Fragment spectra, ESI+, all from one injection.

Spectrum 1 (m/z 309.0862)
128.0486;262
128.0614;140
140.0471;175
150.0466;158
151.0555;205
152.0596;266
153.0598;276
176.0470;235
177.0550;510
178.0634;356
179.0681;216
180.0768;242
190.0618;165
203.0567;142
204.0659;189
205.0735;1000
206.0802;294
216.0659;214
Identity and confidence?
C17H13N2O4+; most likely C17H12N2O4 as [M+H]+. No structure assigned. (p = 0.93). tR 93 s.
Peaks: 128.0486 C9H6N+; 177.0550 C10H9O3+; 178.0634 C13H8N+; 204.0659 C11H10NO3+; 205.0735 C14H9N2+; 216.0659 C12H10NO3+
Chance of each structure for C17H12N2O4 [M+H]+: 0.36 Flazin, O=C(O)c1cc2c([nH]c3ccccc32)c(-c2ccc(CO)o2)n1; 0.04 O=C(O)C(=Cc1c[nH]c2ncccc12)c1ccc2c(c1)OCO2; 0.60 other

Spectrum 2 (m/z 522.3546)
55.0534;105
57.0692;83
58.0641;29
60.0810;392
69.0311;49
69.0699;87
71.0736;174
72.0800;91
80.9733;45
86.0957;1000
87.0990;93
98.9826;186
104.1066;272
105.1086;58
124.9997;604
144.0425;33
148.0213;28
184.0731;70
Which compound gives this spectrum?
The ion is C26H53NO7P+. Class: Glycerophospholipids. (p = 0.99). tR 94 s.
Peaks: 55.0534 C4H7+; 57.0692 C4H9+; 60.0810 C3H10N+; 69.0699 C5H9+; 72.0800 C4H10N+; 80.9733 H2O3P+; 86.0957 C5H12N+; 98.9826 H4O4P+; 104.1066 C5H14NO+; 124.9997 C2H6O4P+; 184.0731 C5H15NO4P+

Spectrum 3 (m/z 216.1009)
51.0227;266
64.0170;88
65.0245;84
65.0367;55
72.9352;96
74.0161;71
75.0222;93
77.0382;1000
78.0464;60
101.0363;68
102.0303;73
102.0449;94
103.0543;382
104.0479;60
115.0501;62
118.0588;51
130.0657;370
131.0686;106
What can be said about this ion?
Best ion formula, uncertain: C13H14NO2+. (p = 0.74). tR 45 s.
Peaks: 51.0227 C4H3+; 64.0170 C4H2N+; 65.0367 C5H5+; 77.0382 C6H5+; 103.0543 C8H7+; 104.0479 C7H6N+; 130.0657 C9H8N+

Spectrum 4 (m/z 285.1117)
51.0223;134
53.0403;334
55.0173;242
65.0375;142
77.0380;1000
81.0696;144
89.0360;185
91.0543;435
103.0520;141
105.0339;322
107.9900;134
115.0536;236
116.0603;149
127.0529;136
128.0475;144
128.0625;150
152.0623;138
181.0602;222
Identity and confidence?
C17H17O4+; most likely C17H16O4 as [M+H]+. No structure assigned. (p = 0.90). tR 95 s.
Peaks: 51.0223 C4H3+; 55.0173 C3H3O+; 65.0375 C5H5+; 77.0380 C6H5+; 81.0696 C6H9+; 91.0543 C7H7+; 105.0339 C7H5O+; 115.0536 C9H7+; 127.0529 C10H7+

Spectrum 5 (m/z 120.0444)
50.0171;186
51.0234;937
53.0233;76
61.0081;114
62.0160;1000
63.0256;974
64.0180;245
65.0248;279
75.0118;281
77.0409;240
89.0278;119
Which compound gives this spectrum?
C7H6NO+; most likely C7H5NO as [M+H]+. No structure assigned. (p = 0.92). tR 72 s.
Peaks: 51.0234 C4H3+
Chance of each structure for C7H5NO [M+H]+: 0.24 Anthranil, c1ccc2nocc2c1; 0.12 Phenyl isocyanate, O=C=Nc1ccccc1; 0.08 Benzisoxazole, c1ccc2oncc2c1; 0.03 7-azabicyclo[4.2.0]octa-1,3,5-trien-8-one, O=C1Nc2ccccc21; 0.53 other

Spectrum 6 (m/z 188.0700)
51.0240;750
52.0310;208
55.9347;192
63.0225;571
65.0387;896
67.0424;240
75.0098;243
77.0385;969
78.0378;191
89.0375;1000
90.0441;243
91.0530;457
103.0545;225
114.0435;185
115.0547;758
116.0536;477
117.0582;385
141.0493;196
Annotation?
The ion is C11H10NO2+. (p = 1.00). tR 46 s.
Peaks: 51.0240 C4H3+; 63.0225 C5H3+; 65.0387 C5H5+; 77.0385 C6H5+; 89.0375 C7H5+; 91.0530 C7H7+; 103.0545 C8H7+; 115.0547 C9H7+

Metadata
Source: Antarctic bacteria
MS platform: Agilent QTOF
Study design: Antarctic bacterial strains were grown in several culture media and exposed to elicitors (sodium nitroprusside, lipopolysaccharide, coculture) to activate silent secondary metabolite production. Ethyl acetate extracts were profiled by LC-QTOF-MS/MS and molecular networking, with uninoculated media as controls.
Run details: treatment: lipopolysaccharide (LPS); medium: IMA
Project: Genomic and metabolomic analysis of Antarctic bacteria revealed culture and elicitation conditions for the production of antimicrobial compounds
Keywords: Metabolome, Antarctic, Bacteria
